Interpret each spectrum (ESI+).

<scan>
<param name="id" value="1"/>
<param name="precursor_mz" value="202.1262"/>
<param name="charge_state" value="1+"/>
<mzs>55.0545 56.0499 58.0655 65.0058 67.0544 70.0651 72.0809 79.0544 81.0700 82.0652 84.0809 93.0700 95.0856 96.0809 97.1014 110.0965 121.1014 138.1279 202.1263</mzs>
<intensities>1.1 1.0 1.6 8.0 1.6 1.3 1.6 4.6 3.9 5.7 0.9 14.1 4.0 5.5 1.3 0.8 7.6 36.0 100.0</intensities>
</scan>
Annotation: Putatively 9-methanesulfinylnonanenitrile (C10H19NOS, [M+H]+): CS(=O)CCCCCCCCC#N. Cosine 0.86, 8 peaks. Elutes at 6.6 min. Collision energy 30.
Peak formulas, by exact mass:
79.0544 C6H7+ (loss of C4H13NOS)
81.0700 C6H9+ (loss of C4H11NOS)
82.0652 C5H8N+ (loss of C5H12OS)
93.0700 C7H9+ (loss of C3H11NOS)
95.0856 C7H11+ (loss of C3H9NOS)
96.0809 C6H10N+ (loss of C4H10OS)
121.1014 C9H13+ (loss of CH7NOS)
138.1279 C9H16N+ (loss of CH4OS)
202.1263 C10H20NOS+ precursor

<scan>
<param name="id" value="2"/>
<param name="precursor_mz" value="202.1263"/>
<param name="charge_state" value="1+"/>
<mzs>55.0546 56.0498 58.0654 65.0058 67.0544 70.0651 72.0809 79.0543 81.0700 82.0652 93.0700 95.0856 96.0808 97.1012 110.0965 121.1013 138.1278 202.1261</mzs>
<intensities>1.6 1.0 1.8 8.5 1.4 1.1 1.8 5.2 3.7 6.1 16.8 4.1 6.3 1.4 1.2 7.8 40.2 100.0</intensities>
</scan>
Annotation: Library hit: 9-methanesulfinylnonanenitrile; C10H19NOS; [M+H]+; C(CCCC#N)CCCCS(C)=O. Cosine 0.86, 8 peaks. Elutes at 6.6 min. Collision energy 30.
Peak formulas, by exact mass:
79.0543 C6H7+ (loss of C4H13NOS)
81.0700 C6H9+ (loss of C4H11NOS)
82.0652 C5H8N+ (loss of C5H12OS)
93.0700 C7H9+ (loss of C3H11NOS)
95.0856 C7H11+ (loss of C3H9NOS)
96.0808 C6H10N+ (loss of C4H10OS)
121.1013 C9H13+ (loss of CH7NOS)
138.1278 C9H16N+ (loss of CH4OS)
202.1261 C10H20NOS+ precursor

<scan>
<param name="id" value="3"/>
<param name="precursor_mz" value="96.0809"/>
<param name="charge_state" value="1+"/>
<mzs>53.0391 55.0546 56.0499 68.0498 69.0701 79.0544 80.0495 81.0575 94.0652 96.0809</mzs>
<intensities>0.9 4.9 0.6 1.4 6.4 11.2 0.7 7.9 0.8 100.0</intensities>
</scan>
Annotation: Ion formula C6H10N+; adduct and structure open. May be an in-source fragment. Elutes at 6.6 min. Collision energy 30.
Peak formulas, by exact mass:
53.0391 C4H5+ (loss of C2H5N)
55.0546 C4H7+ (loss of C2H3N)
56.0499 C3H6N+ (loss of C3H4)
68.0498 C4H6N+ (loss of C2H4)
69.0701 C5H9+ (loss of HCN)
79.0544 C6H7+ (loss of NH3)
80.0495 C5H6N+ (loss of CH4)
96.0809 C6H10N+ precursor

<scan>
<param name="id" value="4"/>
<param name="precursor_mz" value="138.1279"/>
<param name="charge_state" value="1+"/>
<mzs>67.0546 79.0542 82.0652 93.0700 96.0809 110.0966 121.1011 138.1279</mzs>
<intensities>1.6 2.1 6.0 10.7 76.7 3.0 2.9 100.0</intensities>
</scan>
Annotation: Ion formula C9H16N+; adduct and structure open. May be an in-source fragment. Elutes at 6.6 min. Collision energy 30.
Peak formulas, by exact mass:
82.0652 C5H8N+ (loss of C4H8)
93.0700 C7H9+ (loss of C2H7N)
96.0809 C6H10N+ (loss of C3H6)
138.1279 C9H16N+ precursor

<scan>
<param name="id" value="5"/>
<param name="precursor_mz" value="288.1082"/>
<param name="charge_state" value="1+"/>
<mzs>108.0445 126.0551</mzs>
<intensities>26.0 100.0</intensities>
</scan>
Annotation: Likely formula C12H17NO7 ([M+H]+, ion C12H18NO7+). Elutes at 6.5 min. Collision energy 30.
Peak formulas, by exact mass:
108.0445 C6H6NO+ (loss of C6H12O6)
126.0551 C6H8NO2+ (loss of C6H10O5)

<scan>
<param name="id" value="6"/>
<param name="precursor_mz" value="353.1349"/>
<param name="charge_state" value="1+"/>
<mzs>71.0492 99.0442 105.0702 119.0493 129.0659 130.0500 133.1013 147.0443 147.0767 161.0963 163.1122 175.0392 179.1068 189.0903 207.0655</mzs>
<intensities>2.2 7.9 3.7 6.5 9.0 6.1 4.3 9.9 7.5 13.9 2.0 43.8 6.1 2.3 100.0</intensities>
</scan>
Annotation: Likely formula C16H20N2O7 ([M+H]+, ion C16H21N2O7+). Likely class: Carboxylic acids and derivatives. Elutes at 6.6 min. Collision energy 30.
Chance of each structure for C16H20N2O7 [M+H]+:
0.22 COc1cc(C=CC(=O)NC(CCC(N)=O)C(=O)O)cc(OC)c1O (in silico)
0.78 none of these
Peak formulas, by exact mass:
99.0442 C5H7O2+
119.0493 C8H7O+
129.0659 C5H9N2O2+
130.0500 C5H8NO3+
133.1013 C10H13+
147.0443 C9H7O2+
147.0767 C5H11N2O3+
161.0963 C11H13O+ (loss of C5H8N2O6)
175.0392 C10H7O3+ (loss of C6H14N2O4)
179.1068 C11H15O2+ (loss of C5H6N2O5)
207.0655 C11H11O4+ (loss of C5H10N2O3)

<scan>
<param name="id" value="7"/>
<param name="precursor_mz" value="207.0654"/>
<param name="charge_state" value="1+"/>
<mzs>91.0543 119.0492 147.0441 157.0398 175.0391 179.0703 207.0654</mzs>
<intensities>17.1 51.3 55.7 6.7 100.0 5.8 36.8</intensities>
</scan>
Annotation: Ion formula C11H11O4+; adduct and structure open. Elutes at 6.5 min. Collision energy 30.
Peak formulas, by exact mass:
91.0543 C7H7+ (loss of C4H4O4)
119.0492 C8H7O+ (loss of C3H4O3)
147.0441 C9H7O2+ (loss of C2H4O2)
175.0391 C10H7O3+ (loss of CH4O)
179.0703 C10H11O3+ (loss of CO)
207.0654 C11H11O4+ precursor

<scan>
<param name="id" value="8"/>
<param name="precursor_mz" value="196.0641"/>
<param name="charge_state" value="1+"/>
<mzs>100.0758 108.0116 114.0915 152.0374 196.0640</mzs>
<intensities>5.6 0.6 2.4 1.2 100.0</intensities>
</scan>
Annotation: Likely formula C6H13NO4S ([M+H]+, ion C6H14NO4S+). Elutes at 6.6 min. Collision energy 30.
Chance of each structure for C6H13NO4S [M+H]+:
0.50 MES, O=S(=O)(O)CCN1CCOCC1
0.50 none of these
Peak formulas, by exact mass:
100.0758 C5H10NO+ (loss of CH4O3S)
108.0116 C2H6NO2S+ (loss of C4H8O2)
114.0915 C6H12NO+ (loss of H2O3S)
152.0374 C4H10NO3S+ (loss of C2H4O)
196.0640 C6H14NO4S+ precursor

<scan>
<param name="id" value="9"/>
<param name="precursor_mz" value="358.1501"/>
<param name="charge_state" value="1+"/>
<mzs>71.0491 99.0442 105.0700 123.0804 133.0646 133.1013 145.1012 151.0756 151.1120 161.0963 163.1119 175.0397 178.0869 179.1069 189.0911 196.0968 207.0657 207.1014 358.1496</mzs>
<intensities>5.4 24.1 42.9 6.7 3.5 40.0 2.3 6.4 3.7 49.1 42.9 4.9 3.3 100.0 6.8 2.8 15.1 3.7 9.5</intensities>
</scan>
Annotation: Likely formula C16H20O8 ([M+NH4]+, ion C16H24NO8+). Elutes at 6.6 min. Collision energy 30.
Peak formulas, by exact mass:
71.0491 C4H7O+
99.0442 C5H7O2+
105.0700 C8H9+
123.0804 C8H11O+
133.1013 C10H13+
151.0756 C9H11O2+
161.0963 C11H13O+ (loss of C5H11NO7)
163.1119 C11H15O+ (loss of C5H9NO7)
175.0397 C10H7O3+ (loss of C6H17NO5)
179.1069 C11H15O2+ (loss of C5H9NO6)
189.0911 C12H13O2+ (loss of C4H11NO6)
207.0657 C11H11O4+ (loss of C5H13NO4)
358.1496 C16H24NO8+ precursor

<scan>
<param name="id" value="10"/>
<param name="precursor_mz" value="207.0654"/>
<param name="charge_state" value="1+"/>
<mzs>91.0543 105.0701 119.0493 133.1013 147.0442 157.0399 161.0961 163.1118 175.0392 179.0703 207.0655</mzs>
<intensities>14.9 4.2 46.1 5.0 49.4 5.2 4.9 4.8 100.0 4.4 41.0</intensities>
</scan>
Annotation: Ion formula C11H11O4+; adduct and structure open. Likely class: Cinnamic acids and derivatives. Elutes at 6.6 min. Collision energy 30.
Peak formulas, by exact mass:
91.0543 C7H7+ (loss of C4H4O4)
105.0701 C8H9+ (loss of C3H2O4)
119.0493 C8H7O+ (loss of C3H4O3)
147.0442 C9H7O2+ (loss of C2H4O2)
175.0392 C10H7O3+ (loss of CH4O)
179.0703 C10H11O3+ (loss of CO)
207.0655 C11H11O4+ precursor

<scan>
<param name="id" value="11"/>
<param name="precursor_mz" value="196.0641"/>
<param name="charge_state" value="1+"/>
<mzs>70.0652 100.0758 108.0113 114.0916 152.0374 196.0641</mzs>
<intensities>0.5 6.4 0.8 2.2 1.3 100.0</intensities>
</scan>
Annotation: [M+H]+, C6H13NO4S, O=S(=O)(O)CCN1CCOCC1, MES [level 2]. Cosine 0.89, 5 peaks. Elutes at 6.5 min. Collision energy 30.
Peak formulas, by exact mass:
70.0652 C4H8N+ (loss of C2H6O4S)
100.0758 C5H10NO+ methylene-morpholinium
108.0113 C2H6NO2S+ (loss of C4H8O2)
114.0916 C6H12NO+ (loss of H2O3S)
152.0374 C4H10NO3S+ (loss of C2H4O)
196.0641 C6H14NO4S+ precursor

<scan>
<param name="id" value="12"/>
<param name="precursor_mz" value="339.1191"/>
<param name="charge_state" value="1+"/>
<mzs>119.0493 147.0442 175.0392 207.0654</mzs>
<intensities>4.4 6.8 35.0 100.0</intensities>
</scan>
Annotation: Likely formula C15H18N2O7 ([M+H]+, ion C15H19N2O7+). Elutes at 6.6 min. Collision energy 30.
Chance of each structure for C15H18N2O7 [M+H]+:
0.17 COc1cc(C=CC(=O)NC(CC(N)=O)C(=O)O)cc(OC)c1O (in silico)
0.83 none of these
Peak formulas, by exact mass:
119.0493 C8H7O+
147.0442 C9H7O2+ (loss of C6H12N2O5)
175.0392 C10H7O3+ (loss of C5H12N2O4)
207.0654 C11H11O4+ (loss of C4H8N2O3)

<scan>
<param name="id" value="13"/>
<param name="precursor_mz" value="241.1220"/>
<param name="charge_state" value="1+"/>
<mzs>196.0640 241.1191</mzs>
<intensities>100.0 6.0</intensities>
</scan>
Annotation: Ion formula C8H21N2O4S+; adduct and structure open. Elutes at 6.6 min. Collision energy 30.
Peak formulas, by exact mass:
196.0640 C6H14NO4S+ (loss of C2H7N)
241.1191 C8H21N2O4S+ precursor

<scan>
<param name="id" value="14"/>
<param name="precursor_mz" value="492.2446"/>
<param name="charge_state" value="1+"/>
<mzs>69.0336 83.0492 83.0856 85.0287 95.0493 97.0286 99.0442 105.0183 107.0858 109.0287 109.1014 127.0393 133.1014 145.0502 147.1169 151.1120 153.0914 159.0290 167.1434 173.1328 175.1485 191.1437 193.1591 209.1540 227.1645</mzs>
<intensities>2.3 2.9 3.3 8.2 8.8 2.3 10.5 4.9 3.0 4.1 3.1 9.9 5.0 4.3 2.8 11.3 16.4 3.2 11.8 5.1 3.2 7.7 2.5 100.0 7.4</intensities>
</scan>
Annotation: Likely formula C22H34O11 ([M+NH4]+, ion C22H38NO11+). Elutes at 6.6 min. Collision energy 30.
Peak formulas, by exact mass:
85.0287 C4H5O2+
95.0493 C6H7O+
99.0442 C5H7O2+
105.0183 C3H5O4+
109.0287 C6H5O2+
127.0393 C6H7O3+
133.1014 C10H13+
145.0502 C6H9O4+
151.1120 C10H15O+
153.0914 C9H13O2+
167.1434 C11H19O+
173.1328 C13H17+
191.1437 C13H19O+
209.1540 C13H21O2+
227.1645 C13H23O3+

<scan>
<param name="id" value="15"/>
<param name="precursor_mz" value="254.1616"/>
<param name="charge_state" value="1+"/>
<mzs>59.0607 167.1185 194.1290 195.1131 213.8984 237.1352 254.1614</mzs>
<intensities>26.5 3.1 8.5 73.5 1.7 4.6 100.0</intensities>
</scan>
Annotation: Ion formula C11H20N5O2+; adduct and structure open. Elutes at 6.5 min. Collision energy 30.
Peak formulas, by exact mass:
59.0607 C2H7N2+ (loss of C9H13N3O2)
167.1185 C9H15N2O+ (loss of C2H5N3O)
194.1290 C10H16N3O+ (loss of CH4N2O)
195.1131 C10H15N2O2+ (loss of CH5N3)
237.1352 C11H17N4O2+ (loss of NH3)
254.1614 C11H20N5O2+ precursor

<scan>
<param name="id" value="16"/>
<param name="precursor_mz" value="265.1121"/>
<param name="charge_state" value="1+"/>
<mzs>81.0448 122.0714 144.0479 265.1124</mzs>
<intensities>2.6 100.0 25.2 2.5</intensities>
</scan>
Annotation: Ion formula C12H17N4OS+; adduct and structure open. Likely class: Diazines. Elutes at 6.6 min. Collision energy 30.
Peak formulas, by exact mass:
122.0714 C6H8N3+ (loss of C6H9NOS)
144.0479 C6H10NOS+ (loss of C6H7N3)
265.1124 C12H17N4OS+ precursor

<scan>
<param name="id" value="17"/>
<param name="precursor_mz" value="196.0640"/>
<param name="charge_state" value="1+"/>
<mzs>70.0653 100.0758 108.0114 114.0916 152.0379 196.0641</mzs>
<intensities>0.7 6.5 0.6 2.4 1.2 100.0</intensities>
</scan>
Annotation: Ion formula C6H14NO4S+; adduct and structure open. Likely class: Oxazinanes. Elutes at 6.6 min. Collision energy 30.
Peak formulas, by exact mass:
70.0653 C4H8N+ (loss of C2H6O4S)
100.0758 C5H10NO+ (loss of CH4O3S)
108.0114 C2H6NO2S+ (loss of C4H8O2)
114.0916 C6H12NO+ (loss of H2O3S)
152.0379 C4H10NO3S+ (loss of C2H4O)
196.0641 C6H14NO4S+ precursor

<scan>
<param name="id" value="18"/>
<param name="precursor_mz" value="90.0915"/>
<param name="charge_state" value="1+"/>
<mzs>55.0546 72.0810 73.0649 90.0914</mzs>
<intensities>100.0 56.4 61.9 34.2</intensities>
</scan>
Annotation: Ion formula C4H12NO+; adduct and structure open. Elutes at 6.6 min. Collision energy 30.
Chance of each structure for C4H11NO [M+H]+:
0.12 4-Amino-1-butanol, NCCCCO
0.88 none of these
Peak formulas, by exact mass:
55.0546 C4H7+ (loss of H2O + NH3)
72.0810 C4H10N+ (loss of H2O)
73.0649 C4H9O+ (loss of NH3)
90.0914 C4H12NO+ precursor

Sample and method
Species: Arabidopsis thaliana
MS platform: Thermo Q Exactive HF hybrid Orbitrap
Method: HILIC amide, positive mode
Material: plant tissue
Project: Arabidopsis Nit1 knockout metabolomics
